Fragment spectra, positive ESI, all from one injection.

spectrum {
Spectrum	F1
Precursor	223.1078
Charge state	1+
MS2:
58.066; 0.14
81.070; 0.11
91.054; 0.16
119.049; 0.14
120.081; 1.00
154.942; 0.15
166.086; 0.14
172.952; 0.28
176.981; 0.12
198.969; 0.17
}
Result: Ion C11H15N2O3+, likely [M+H]+ of C11H14N2O3; structure open. Class: Carboxylic acids and derivatives. Estimated probability 0.90. Retention time: 1.0 min.
Structure candidates for C11H14N2O3 [M+H]+, most likely first: Glycyl-phenylalanine, NCC(=O)NC(Cc1ccccc1)C(=O)O: 38% | something else: 62%
Peak assignments: 166.086 C9H12NO2+ (loss of C2H3NO) | 120.081 C8H10N+ (loss of C3H5NO3) | 119.049 C8H7O+ (loss of C3H8N2O2) | 91.054 C7H7+ (loss of C4H8N2O3) | 81.070 C6H9+ (loss of C5H6N2O3) | 58.066 C3H8N+ (loss of C8H7NO3)

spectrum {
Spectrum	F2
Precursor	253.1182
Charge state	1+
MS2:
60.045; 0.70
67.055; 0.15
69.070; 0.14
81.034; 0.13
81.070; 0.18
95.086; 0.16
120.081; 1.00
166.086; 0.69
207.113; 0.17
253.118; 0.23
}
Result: Formula C12H16N2O4, ion [M+H]+. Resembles Ser-phe (NC(CO)C(=O)NC(Cc1ccccc1)C(=O)O) but not peak for peak; possibly an isomer. Belongs to Carboxylic acids and derivatives. Retention time: 1.2 min.
Peak assignments: 253.118 C12H17N2O4+ precursor | 207.113 C11H15N2O2+ (loss of CH2O2) | 166.086 C9H12NO2+ (loss of C3H5NO2) | 120.081 C8H10N+ (loss of C4H7NO4) | 95.086 C7H11+ (loss of C5H6N2O4) | 81.070 C6H9+ (loss of C6H8N2O4) | 69.070 C5H9+ (loss of C7H8N2O4) | 60.045 C2H6NO+ (loss of C10H11NO3)

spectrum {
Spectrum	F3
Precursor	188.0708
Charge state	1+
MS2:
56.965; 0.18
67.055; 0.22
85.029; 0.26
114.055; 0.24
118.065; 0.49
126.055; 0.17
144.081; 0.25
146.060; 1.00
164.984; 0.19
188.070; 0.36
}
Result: Ion formula C11H10NO2+; adduct and structure open. Estimated probability 0.99. Retention time: 1.5 min.
Peak assignments: 188.070 C11H10NO2+ precursor | 146.060 C9H8NO+ (loss of C2H2O) | 144.081 C10H10N+ (loss of CO2) | 118.065 C8H8N+ (loss of C3H2O2) | 85.029 C4H5O2+ (loss of C7H5N) | 67.055 C5H7+ (loss of C6H3NO2)

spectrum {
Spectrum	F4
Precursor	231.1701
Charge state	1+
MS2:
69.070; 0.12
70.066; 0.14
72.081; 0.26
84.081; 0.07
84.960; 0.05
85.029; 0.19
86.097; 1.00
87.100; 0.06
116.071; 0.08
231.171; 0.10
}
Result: Ion C11H23N2O3+, likely [M+H]+ of C11H22N2O3; structure open. Class: Carboxylic acids and derivatives. Estimated probability 0.93. Retention time: 1.3 min.
Peak assignments: 231.171 C11H23N2O3+ precursor | 116.071 C5H10NO2+ (loss of C6H13NO) | 86.097 C5H12N+ (loss of C6H11NO3) | 85.029 C4H5O2+ (loss of C7H18N2O) | 84.081 C5H10N+ (loss of C6H13NO3) | 72.081 C4H10N+ (loss of C7H13NO3) | 70.066 C4H8N+ (loss of C7H15NO3) | 69.070 C5H9+ (loss of C6H14N2O3)

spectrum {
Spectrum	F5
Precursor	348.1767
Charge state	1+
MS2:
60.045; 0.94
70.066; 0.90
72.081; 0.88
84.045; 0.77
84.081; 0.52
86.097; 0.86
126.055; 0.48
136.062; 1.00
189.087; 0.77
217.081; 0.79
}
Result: Ion C14H26N3O7+, likely [M+H]+ of C14H25N3O7; structure open. Estimated probability 0.95. Retention time: 1.0 min.
Peak assignments: 217.081 C8H13N2O5+ (loss of C6H13NO2) | 189.087 C7H13N2O4+ (loss of C7H13NO3) | 136.062 C4H10NO4+ | 126.055 C6H8NO2+ | 86.097 C5H12N+ | 84.081 C5H10N+ | 84.045 C4H6NO+ | 72.081 C4H10N+ | 70.066 C4H8N+ | 60.045 C2H6NO+

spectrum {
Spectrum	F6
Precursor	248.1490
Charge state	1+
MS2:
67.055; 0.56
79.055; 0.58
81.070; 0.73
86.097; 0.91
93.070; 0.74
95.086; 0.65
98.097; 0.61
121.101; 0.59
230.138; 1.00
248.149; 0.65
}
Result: Tentative composition C11H22NO5+. Estimated probability 0.85. Retention time: 1.1 min.
Peak assignments: 248.149 C11H22NO5+ precursor | 230.138 C11H20NO4+ (loss of H2O) | 121.101 C9H13+ (loss of C2H9NO5) | 98.097 C6H12N+ (loss of C5H10O5) | 95.086 C7H11+ (loss of C4H11NO5) | 93.070 C7H9+ (loss of C4H13NO5) | 86.097 C5H12N+ (loss of C6H10O5) | 81.070 C6H9+ (loss of C5H13NO5) | 79.055 C6H7+ (loss of C5H15NO5) | 67.055 C5H7+ (loss of C6H15NO5)

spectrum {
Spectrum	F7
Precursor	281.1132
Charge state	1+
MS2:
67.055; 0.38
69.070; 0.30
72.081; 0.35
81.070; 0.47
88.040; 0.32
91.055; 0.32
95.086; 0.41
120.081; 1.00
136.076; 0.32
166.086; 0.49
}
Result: [M+H]+ of C13H16N2O5: Asp-Phe, NC(CC(=O)O)C(=O)NC(Cc1ccccc1)C(=O)O, or an isomer much like it. Class: Carboxylic acids and derivatives. Estimated probability 1.00. Retention time: 0.9 min.
Structure candidates for C13H16N2O5 [M+H]+, most likely first: Asp-Phe, NC(CC(=O)O)C(=O)NC(Cc1ccccc1)C(=O)O: 100% | something else: 0%
Peak assignments: 166.086 C9H12NO2+ (loss of C4H5NO3) | 136.076 C8H10NO+ (loss of C5H7NO4) | 120.081 C8H10N+ (loss of C5H7NO5) | 95.086 C7H11+ (loss of C6H6N2O5) | 91.055 C7H7+ (loss of C6H10N2O5) | 88.040 C3H6NO2+ (loss of C10H11NO3) | 81.070 C6H9+ | 72.081 C4H10N+ | 69.070 C5H9+ | 67.055 C5H7+

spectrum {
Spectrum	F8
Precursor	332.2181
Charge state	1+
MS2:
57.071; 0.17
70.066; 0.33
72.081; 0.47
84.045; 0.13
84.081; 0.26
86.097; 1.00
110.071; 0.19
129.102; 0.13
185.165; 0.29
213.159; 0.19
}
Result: Ion C15H30N3O5+, likely [M+H]+ of C15H29N3O5; structure open. Estimated probability 0.94. Retention time: 2.0 min.
Peak assignments: 185.165 C10H21N2O+ (loss of C5H9NO4) | 129.102 C6H13N2O+ | 110.071 C5H8N3+ | 86.097 C5H12N+ | 84.081 C5H10N+ | 84.045 C4H6NO+ | 72.081 C4H10N+ | 70.066 C4H8N+ | 57.071 C4H9+

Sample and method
Sample origin: Mus musculus
Instrument: Q Exactive Plus
Sample: treatment: infected, benznidazole; strain: C3H/HeJ; health: acute Chagas disease; method: C8 column, positive mode, Q Exactive Plus; material: oesophagus; time: 17 days after infection
Project: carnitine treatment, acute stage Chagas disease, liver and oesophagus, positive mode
